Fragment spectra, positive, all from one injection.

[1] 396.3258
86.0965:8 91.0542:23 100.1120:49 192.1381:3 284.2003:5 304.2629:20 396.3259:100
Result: Ion C27H42NO+, likely [M]+ of C27H42NO; structure open. Likely class: Benzene and substituted derivatives. Confidence 0.95. RT 5.5 min.
Ranked candidates for C27H42NO [M]+: 50% CC[N+](CC)(CCOc1ccc(C(C)(C)CC(C)(C)C)cc1)Cc1ccccc1 | 23% octafonium, CC[N+](CC)(CCOc1ccc(CC(C)(C)CC(C)C)cc1)Cc1ccccc1 | 27% not listed
Peak formulas, by exact mass: 86.0965 C5H12N+ | 91.0542 C7H7+ | 100.1120 C6H14N+ | 192.1381 C12H18NO+ | 284.2003 C19H26NO+ | 304.2629 C20H34NO+ | 396.3259 precursor

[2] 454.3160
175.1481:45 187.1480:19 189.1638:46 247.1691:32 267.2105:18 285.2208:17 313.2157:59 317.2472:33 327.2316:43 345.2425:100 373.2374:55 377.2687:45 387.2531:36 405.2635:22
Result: Ion C25H44NO6+, likely [M+NH4]+ of C25H40O6; structure open. Confidence 0.99. RT 6.3 min.
Peak formulas, by exact mass: 175.1481 C13H19+ | 187.1480 C14H19+ | 189.1638 C14H21+ | 247.1691 C16H23O2+ | 317.2472 C21H33O2+ | 327.2316 C22H31O2+ | 345.2425 C22H33O3+ | 373.2374 C23H33O4+ | 377.2687 C23H37O4+ | 387.2531 C24H35O4+ | 405.2635 C24H37O5+

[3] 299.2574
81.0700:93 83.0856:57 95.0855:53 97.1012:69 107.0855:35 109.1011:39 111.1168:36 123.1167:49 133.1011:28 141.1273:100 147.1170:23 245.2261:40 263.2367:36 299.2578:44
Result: Ion formula C18H35O3+; adduct and structure open. Confidence 1.00. RT 6.4 min.
Peak formulas, by exact mass: 81.0700 C6H9+ | 83.0856 C6H11+ | 95.0855 C7H11+ | 97.1012 C7H13+ | 107.0855 C8H11+ | 109.1011 C8H13+ | 111.1168 C8H15+ | 123.1167 C9H15+ | 133.1011 C10H13+ | 141.1273 C9H17O+ | 147.1170 C11H15+ | 245.2261 C18H29+ | 263.2367 C18H31O+ | 299.2578 precursor

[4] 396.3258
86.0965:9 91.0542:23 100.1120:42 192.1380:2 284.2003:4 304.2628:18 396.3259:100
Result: Ion C27H42NO+, likely [M]+ of C27H42NO; structure open. Likely class: Benzene and substituted derivatives. Confidence 0.95. RT 6.0 min.
Ranked candidates for C27H42NO [M]+: 50% CC[N+](CC)(CCOc1ccc(C(C)(C)CC(C)(C)C)cc1)Cc1ccccc1 | 23% octafonium, CC[N+](CC)(CCOc1ccc(CC(C)(C)CC(C)C)cc1)Cc1ccccc1 | 27% not listed
Peak formulas, by exact mass: 86.0965 C5H12N+ | 91.0542 C7H7+ | 100.1120 C6H14N+ | 192.1380 C12H18NO+ | 284.2003 C19H26NO+ | 304.2628 C20H34NO+ | 396.3259 precursor

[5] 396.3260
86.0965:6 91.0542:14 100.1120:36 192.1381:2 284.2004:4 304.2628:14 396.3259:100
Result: Ion C27H42NO+, likely [M]+ of C27H42NO; structure open. Likely class: Benzene and substituted derivatives. Confidence 0.95. RT 6.1 min.
Ranked candidates for C27H42NO [M]+: 50% CC[N+](CC)(CCOc1ccc(C(C)(C)CC(C)(C)C)cc1)Cc1ccccc1 | 23% octafonium, CC[N+](CC)(CCOc1ccc(CC(C)(C)CC(C)C)cc1)Cc1ccccc1 | 27% not listed
Peak formulas, by exact mass: 86.0965 C5H12N+ | 91.0542 C7H7+ | 100.1120 C6H14N+ | 192.1381 C12H18NO+ | 284.2004 C19H26NO+ | 304.2628 C20H34NO+ | 396.3259 precursor

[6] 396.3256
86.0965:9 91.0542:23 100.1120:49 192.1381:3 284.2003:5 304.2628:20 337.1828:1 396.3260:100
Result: Ion C27H42NO+, likely [M]+ of C27H42NO; structure open. Likely class: Benzene and substituted derivatives. Confidence 0.95. RT 5.6 min.
Ranked candidates for C27H42NO [M]+: 50% CC[N+](CC)(CCOc1ccc(C(C)(C)CC(C)(C)C)cc1)Cc1ccccc1 | 23% octafonium, CC[N+](CC)(CCOc1ccc(CC(C)(C)CC(C)C)cc1)Cc1ccccc1 | 27% not listed
Peak formulas, by exact mass: 86.0965 C5H12N+ | 91.0542 C7H7+ | 100.1120 C6H14N+ | 192.1381 C12H18NO+ | 284.2003 C19H26NO+ | 304.2628 C20H34NO+ | 396.3260 precursor

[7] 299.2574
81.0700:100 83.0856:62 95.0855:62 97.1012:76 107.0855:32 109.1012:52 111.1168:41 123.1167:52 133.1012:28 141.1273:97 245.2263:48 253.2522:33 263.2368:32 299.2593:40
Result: Ion formula C18H35O3+; adduct and structure open. Confidence 1.00. RT 6.2 min.
Peak formulas, by exact mass: 81.0700 C6H9+ | 83.0856 C6H11+ | 95.0855 C7H11+ | 97.1012 C7H13+ | 107.0855 C8H11+ | 109.1012 C8H13+ | 111.1168 C8H15+ | 123.1167 C9H15+ | 133.1012 C10H13+ | 141.1273 C9H17O+ | 245.2263 C18H29+ | 253.2522 C17H33O+ | 263.2368 C18H31O+ | 299.2593 precursor

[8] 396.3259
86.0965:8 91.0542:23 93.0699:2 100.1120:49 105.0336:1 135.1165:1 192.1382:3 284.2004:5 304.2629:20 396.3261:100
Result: Ion C27H42NO+, likely [M]+ of C27H42NO; structure open. Likely class: Benzene and substituted derivatives. Confidence 0.95. RT 6.5 min.
Ranked candidates for C27H42NO [M]+: 50% CC[N+](CC)(CCOc1ccc(C(C)(C)CC(C)(C)C)cc1)Cc1ccccc1 | 23% octafonium, CC[N+](CC)(CCOc1ccc(CC(C)(C)CC(C)C)cc1)Cc1ccccc1 | 27% not listed
Peak formulas, by exact mass: 86.0965 C5H12N+ | 91.0542 C7H7+ | 100.1120 C6H14N+ | 192.1382 C12H18NO+ | 284.2004 C19H26NO+ | 304.2629 C20H34NO+ | 396.3261 precursor

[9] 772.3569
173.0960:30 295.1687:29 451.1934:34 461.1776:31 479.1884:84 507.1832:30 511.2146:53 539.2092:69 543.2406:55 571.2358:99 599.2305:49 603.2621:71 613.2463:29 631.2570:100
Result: No confident match or formula. RT 5.3 min.

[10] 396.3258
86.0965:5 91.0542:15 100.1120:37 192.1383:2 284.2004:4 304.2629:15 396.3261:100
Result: Ion C27H42NO+, likely [M]+ of C27H42NO; structure open. Likely class: Benzene and substituted derivatives. Confidence 0.95. RT 6.2 min.
Ranked candidates for C27H42NO [M]+: 50% CC[N+](CC)(CCOc1ccc(C(C)(C)CC(C)(C)C)cc1)Cc1ccccc1 | 23% octafonium, CC[N+](CC)(CCOc1ccc(CC(C)(C)CC(C)C)cc1)Cc1ccccc1 | 27% not listed
Peak formulas, by exact mass: 86.0965 C5H12N+ | 91.0542 C7H7+ | 100.1120 C6H14N+ | 192.1383 C12H18NO+ | 284.2004 C19H26NO+ | 304.2629 C20H34NO+ | 396.3261 precursor

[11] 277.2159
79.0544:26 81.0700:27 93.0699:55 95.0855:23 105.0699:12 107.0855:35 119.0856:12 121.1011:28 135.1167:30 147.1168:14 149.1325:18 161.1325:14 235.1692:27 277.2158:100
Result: Ion formula C18H29O2+; adduct and structure open. Confidence 1.00. RT 5.3 min.
Peak formulas, by exact mass: 79.0544 C6H7+ | 81.0700 C6H9+ | 93.0699 C7H9+ | 95.0855 C7H11+ | 105.0699 C8H9+ | 107.0855 C8H11+ | 119.0856 C9H11+ | 121.1011 C9H13+ | 135.1167 C10H15+ | 147.1168 C11H15+ | 149.1325 C11H17+ | 161.1325 C12H17+ | 235.1692 C15H23O2+ | 277.2158 precursor

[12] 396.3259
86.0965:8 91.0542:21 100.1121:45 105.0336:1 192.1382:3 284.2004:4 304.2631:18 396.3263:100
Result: Ion C27H42NO+, likely [M]+ of C27H42NO; structure open. Confidence 0.95. RT 6.7 min.
Ranked candidates for C27H42NO [M]+: 50% CC[N+](CC)(CCOc1ccc(C(C)(C)CC(C)(C)C)cc1)Cc1ccccc1 | 23% octafonium, CC[N+](CC)(CCOc1ccc(CC(C)(C)CC(C)C)cc1)Cc1ccccc1 | 27% not listed
Peak formulas, by exact mass: 86.0965 C5H12N+ | 91.0542 C7H7+ | 100.1121 C6H14N+ | 192.1382 C12H18NO+ | 284.2004 C19H26NO+ | 304.2631 C20H34NO+ | 396.3263 precursor

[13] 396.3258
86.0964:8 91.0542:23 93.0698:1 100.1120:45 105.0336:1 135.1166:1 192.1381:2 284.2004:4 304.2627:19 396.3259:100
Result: Ion C27H42NO+, likely [M]+ of C27H42NO; structure open. Likely class: Benzene and substituted derivatives. Confidence 0.95. RT 6.4 min.
Ranked candidates for C27H42NO [M]+: 50% CC[N+](CC)(CCOc1ccc(C(C)(C)CC(C)(C)C)cc1)Cc1ccccc1 | 23% octafonium, CC[N+](CC)(CCOc1ccc(CC(C)(C)CC(C)C)cc1)Cc1ccccc1 | 27% not listed
Peak formulas, by exact mass: 86.0964 C5H12N+ | 91.0542 C7H7+ | 100.1120 C6H14N+ | 192.1381 C12H18NO+ | 284.2004 C19H26NO+ | 304.2627 C20H34NO+ | 396.3259 precursor

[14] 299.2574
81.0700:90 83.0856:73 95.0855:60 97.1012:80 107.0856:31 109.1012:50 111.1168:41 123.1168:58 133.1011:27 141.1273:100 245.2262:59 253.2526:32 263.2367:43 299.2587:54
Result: Ion formula C18H35O3+; adduct and structure open. Confidence 1.00. RT 6.1 min.
Peak formulas, by exact mass: 81.0700 C6H9+ | 83.0856 C6H11+ | 95.0855 C7H11+ | 97.1012 C7H13+ | 107.0856 C8H11+ | 109.1012 C8H13+ | 111.1168 C8H15+ | 123.1168 C9H15+ | 133.1011 C10H13+ | 141.1273 C9H17O+ | 245.2262 C18H29+ | 253.2526 C17H33O+ | 263.2367 C18H31O+ | 299.2587 precursor

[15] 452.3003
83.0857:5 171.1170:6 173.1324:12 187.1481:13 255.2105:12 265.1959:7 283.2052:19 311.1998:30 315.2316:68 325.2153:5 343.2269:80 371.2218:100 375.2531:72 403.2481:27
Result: Ion C25H42NO6+, likely [M+NH4]+ of C25H38O6; structure open. Confidence 0.99. RT 6.2 min.
Peak formulas, by exact mass: 83.0857 C6H11+ | 171.1170 C13H15+ | 173.1324 C13H17+ | 187.1481 C14H19+ | 255.2105 C19H27+ | 315.2316 C21H31O2+ | 325.2153 C22H29O2+ | 343.2269 C22H31O3+ | 371.2218 C23H31O4+ | 375.2531 C23H35O4+ | 403.2481 C24H35O5+

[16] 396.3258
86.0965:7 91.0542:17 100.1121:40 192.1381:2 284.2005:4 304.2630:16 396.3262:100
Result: Ion C27H42NO+, likely [M]+ of C27H42NO; structure open. Likely class: Benzene and substituted derivatives. Confidence 0.95. RT 6.6 min.
Ranked candidates for C27H42NO [M]+: 50% CC[N+](CC)(CCOc1ccc(C(C)(C)CC(C)(C)C)cc1)Cc1ccccc1 | 23% octafonium, CC[N+](CC)(CCOc1ccc(CC(C)(C)CC(C)C)cc1)Cc1ccccc1 | 27% not listed
Peak formulas, by exact mass: 86.0965 C5H12N+ | 91.0542 C7H7+ | 100.1121 C6H14N+ | 192.1381 C12H18NO+ | 284.2005 C19H26NO+ | 304.2630 C20H34NO+ | 396.3262 precursor

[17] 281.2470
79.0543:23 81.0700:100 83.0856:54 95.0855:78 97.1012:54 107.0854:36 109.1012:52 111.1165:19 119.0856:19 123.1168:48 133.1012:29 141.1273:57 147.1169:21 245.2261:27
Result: Ion formula C18H33O2+; adduct and structure open. Confidence 1.00. RT 5.9 min.
Peak formulas, by exact mass: 79.0543 C6H7+ | 81.0700 C6H9+ | 83.0856 C6H11+ | 95.0855 C7H11+ | 97.1012 C7H13+ | 107.0854 C8H11+ | 109.1012 C8H13+ | 111.1165 C8H15+ | 119.0856 C9H11+ | 123.1168 C9H15+ | 133.1012 C10H13+ | 141.1273 C9H17O+ | 147.1169 C11H15+ | 245.2261 C18H29+

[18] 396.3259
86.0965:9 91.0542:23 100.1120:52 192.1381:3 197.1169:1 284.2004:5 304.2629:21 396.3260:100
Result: Ion C27H42NO+, likely [M]+ of C27H42NO; structure open. Likely class: Benzene and substituted derivatives. Confidence 0.95. RT 5.4 min.
Ranked candidates for C27H42NO [M]+: 50% CC[N+](CC)(CCOc1ccc(C(C)(C)CC(C)(C)C)cc1)Cc1ccccc1 | 23% octafonium, CC[N+](CC)(CCOc1ccc(CC(C)(C)CC(C)C)cc1)Cc1ccccc1 | 27% not listed
Peak formulas, by exact mass: 86.0965 C5H12N+ | 91.0542 C7H7+ | 100.1120 C6H14N+ | 192.1381 C12H18NO+ | 284.2004 C19H26NO+ | 304.2629 C20H34NO+ | 396.3260 precursor

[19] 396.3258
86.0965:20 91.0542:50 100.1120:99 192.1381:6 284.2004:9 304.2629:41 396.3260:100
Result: Ion C27H42NO+, likely [M]+ of C27H42NO; structure open. Confidence 0.95. RT 5.7 min.
Ranked candidates for C27H42NO [M]+: 50% CC[N+](CC)(CCOc1ccc(C(C)(C)CC(C)(C)C)cc1)Cc1ccccc1 | 23% octafonium, CC[N+](CC)(CCOc1ccc(CC(C)(C)CC(C)C)cc1)Cc1ccccc1 | 27% not listed
Peak formulas, by exact mass: 86.0965 C5H12N+ | 91.0542 C7H7+ | 100.1120 C6H14N+ | 192.1381 C12H18NO+ | 284.2004 C19H26NO+ | 304.2629 C20H34NO+ | 396.3260 precursor

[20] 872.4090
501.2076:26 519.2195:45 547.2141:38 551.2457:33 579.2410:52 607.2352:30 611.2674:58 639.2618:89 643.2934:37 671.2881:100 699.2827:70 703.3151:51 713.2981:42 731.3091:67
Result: Not annotated. RT 5.5 min.

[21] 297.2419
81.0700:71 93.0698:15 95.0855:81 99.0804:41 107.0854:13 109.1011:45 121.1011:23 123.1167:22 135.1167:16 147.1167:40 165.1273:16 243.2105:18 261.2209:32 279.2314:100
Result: Ion formula C18H33O3+; adduct and structure open. Confidence 1.00. RT 5.4 min.
Peak formulas, by exact mass: 81.0700 C6H9+ | 93.0698 C7H9+ | 95.0855 C7H11+ | 99.0804 C6H11O+ | 107.0854 C8H11+ | 109.1011 C8H13+ | 121.1011 C9H13+ | 123.1167 C9H15+ | 135.1167 C10H15+ | 147.1167 C11H15+ | 165.1273 C11H17O+ | 243.2105 C18H27+ | 261.2209 C18H29O+ | 279.2314 C18H31O2+

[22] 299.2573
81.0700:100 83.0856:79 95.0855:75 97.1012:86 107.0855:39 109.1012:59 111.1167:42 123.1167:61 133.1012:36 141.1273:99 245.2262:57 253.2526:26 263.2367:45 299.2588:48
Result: Ion formula C18H35O3+; adduct and structure open. Confidence 1.00. RT 6.0 min.
Peak formulas, by exact mass: 81.0700 C6H9+ | 83.0856 C6H11+ | 95.0855 C7H11+ | 97.1012 C7H13+ | 107.0855 C8H11+ | 109.1012 C8H13+ | 111.1167 C8H15+ | 123.1167 C9H15+ | 133.1012 C10H13+ | 141.1273 C9H17O+ | 245.2262 C18H29+ | 253.2526 C17H33O+ | 263.2367 C18H31O+ | 299.2588 precursor

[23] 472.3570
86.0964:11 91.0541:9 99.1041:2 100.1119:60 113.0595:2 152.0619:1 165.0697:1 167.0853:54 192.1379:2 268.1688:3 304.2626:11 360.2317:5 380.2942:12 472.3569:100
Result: Ion C33H46NO+; neutral C33H45NO, RDBE 12; structure open. RT 5.7 min.
Peak formulas, by exact mass: 86.0964 C5H12N+ | 91.0541 C7H7+ | 100.1119 C6H14N+ | 167.0853 C13H11+ | 268.1688 C18H22NO+ | 304.2626 C20H34NO+ | 360.2317 C25H30NO+ | 380.2942 C26H38NO+ | 472.3569 precursor

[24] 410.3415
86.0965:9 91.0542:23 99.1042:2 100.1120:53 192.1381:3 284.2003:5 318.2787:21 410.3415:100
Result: Ion formula probably C28H44NO+. Confidence 0.88. RT 5.4 min.
Ranked candidates for C28H44NO [M]+: 20% dibenzyl-dodecyl-(2-hydroxyethyl)azanium, CCCCCCCCCCCC[N+](CCO)(Cc1ccccc1)Cc1ccccc1 | 80% not listed
Peak formulas, by exact mass: 86.0965 C5H12N+ | 91.0542 C7H7+ | 100.1120 C6H14N+ | 192.1381 C12H18NO+ | 284.2003 C19H26NO+ | 318.2787 C21H36NO+ | 410.3415 precursor

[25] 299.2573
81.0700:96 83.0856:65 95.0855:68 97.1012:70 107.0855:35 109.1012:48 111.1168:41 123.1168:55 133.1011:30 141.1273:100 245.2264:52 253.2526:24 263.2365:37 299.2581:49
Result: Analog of FA 18:2; mass difference +18.0106, +H2O. Ion formula C18H35O3+. Probably water added: a hydrated form, or a less dehydrated ion of the same compound; the site is not known. The scaffold is a hypothesis. RT 6.3 min.
Peak formulas, by exact mass: 81.0700 C6H9+ | 83.0856 C6H11+ | 95.0855 C7H11+ | 97.1012 C7H13+ | 107.0855 C8H11+ | 109.1012 C8H13+ | 111.1168 C8H15+ | 123.1168 C9H15+ | 133.1011 C10H13+ | 141.1273 C9H17O+ | 245.2264 C18H29+ | 263.2365 C18H31O+ | 299.2581 precursor

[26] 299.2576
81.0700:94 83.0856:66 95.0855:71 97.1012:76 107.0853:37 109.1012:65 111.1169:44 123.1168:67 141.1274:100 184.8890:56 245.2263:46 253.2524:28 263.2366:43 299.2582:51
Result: Ion formula C18H35O3+; adduct and structure open. Confidence 1.00. RT 6.6 min.
Peak formulas, by exact mass: 81.0700 C6H9+ | 83.0856 C6H11+ | 95.0855 C7H11+ | 97.1012 C7H13+ | 107.0853 C8H11+ | 109.1012 C8H13+ | 111.1169 C8H15+ | 123.1168 C9H15+ | 141.1274 C9H17O+ | 245.2263 C18H29+ | 253.2524 C17H33O+ | 263.2366 C18H31O+ | 299.2582 precursor

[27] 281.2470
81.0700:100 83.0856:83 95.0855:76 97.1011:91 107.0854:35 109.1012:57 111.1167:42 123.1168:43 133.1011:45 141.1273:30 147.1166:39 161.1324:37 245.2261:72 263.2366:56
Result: Ion formula C18H33O2+; adduct and structure open. Likely class: Fatty Acyls. Confidence 1.00. RT 6.4 min.
Peak formulas, by exact mass: 81.0700 C6H9+ | 83.0856 C6H11+ | 95.0855 C7H11+ | 97.1011 C7H13+ | 107.0854 C8H11+ | 109.1012 C8H13+ | 111.1167 C8H15+ | 123.1168 C9H15+ | 133.1011 C10H13+ | 141.1273 C9H17O+ | 147.1166 C11H15+ | 245.2261 C18H29+ | 263.2366 C18H31O+

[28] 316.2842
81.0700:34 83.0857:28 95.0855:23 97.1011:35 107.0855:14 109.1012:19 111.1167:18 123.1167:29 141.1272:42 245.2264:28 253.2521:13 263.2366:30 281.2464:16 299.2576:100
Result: Ion formula C18H38NO3+; adduct and structure open. Likely class: Fatty Acyls. Confidence 1.00. RT 5.9 min.
Peak formulas, by exact mass: 81.0700 C6H9+ | 83.0857 C6H11+ | 95.0855 C7H11+ | 97.1011 C7H13+ | 107.0855 C8H11+ | 109.1012 C8H13+ | 111.1167 C8H15+ | 123.1167 C9H15+ | 141.1272 C9H17O+ | 245.2264 C18H29+ | 253.2521 C17H33O+ | 263.2366 C18H31O+ | 281.2464 C18H33O2+ | 299.2576 C18H35O3+

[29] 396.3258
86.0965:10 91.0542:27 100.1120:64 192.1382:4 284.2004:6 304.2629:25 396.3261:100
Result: Ion C27H42NO+, likely [M]+ of C27H42NO; structure open. Likely class: Benzene and substituted derivatives. Confidence 0.95. RT 6.3 min.
Ranked candidates for C27H42NO [M]+: 50% CC[N+](CC)(CCOc1ccc(C(C)(C)CC(C)(C)C)cc1)Cc1ccccc1 | 23% octafonium, CC[N+](CC)(CCOc1ccc(CC(C)(C)CC(C)C)cc1)Cc1ccccc1 | 27% not listed
Peak formulas, by exact mass: 86.0965 C5H12N+ | 91.0542 C7H7+ | 100.1120 C6H14N+ | 192.1382 C12H18NO+ | 284.2004 C19H26NO+ | 304.2629 C20H34NO+ | 396.3261 precursor

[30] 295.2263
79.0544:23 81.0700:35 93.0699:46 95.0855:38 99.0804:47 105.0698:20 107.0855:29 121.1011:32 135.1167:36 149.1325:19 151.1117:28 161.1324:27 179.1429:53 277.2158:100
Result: Ion C18H31O3+, likely [M+H]+ of C18H30O3; structure open. Confidence 0.91. RT 5.3 min.
Peak formulas, by exact mass: 79.0544 C6H7+ | 81.0700 C6H9+ | 93.0699 C7H9+ | 95.0855 C7H11+ | 99.0804 C6H11O+ | 105.0698 C8H9+ | 107.0855 C8H11+ | 121.1011 C9H13+ | 135.1167 C10H15+ | 149.1325 C11H17+ | 151.1117 C10H15O+ | 161.1324 C12H17+ | 179.1429 C12H19O+ | 277.2158 C18H29O2+

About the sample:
Sample origin: Homo sapiens
Mass spectrometer: Q Exactive
Preparation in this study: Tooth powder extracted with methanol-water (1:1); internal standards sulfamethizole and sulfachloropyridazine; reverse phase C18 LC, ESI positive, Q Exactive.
This injection: method: C18 reverse phase, ESI positive, Q Exactive; clinical group: no disease reported; extract: methanol-water (1:1); material: tooth powder
Study: phase2 1000 teeth
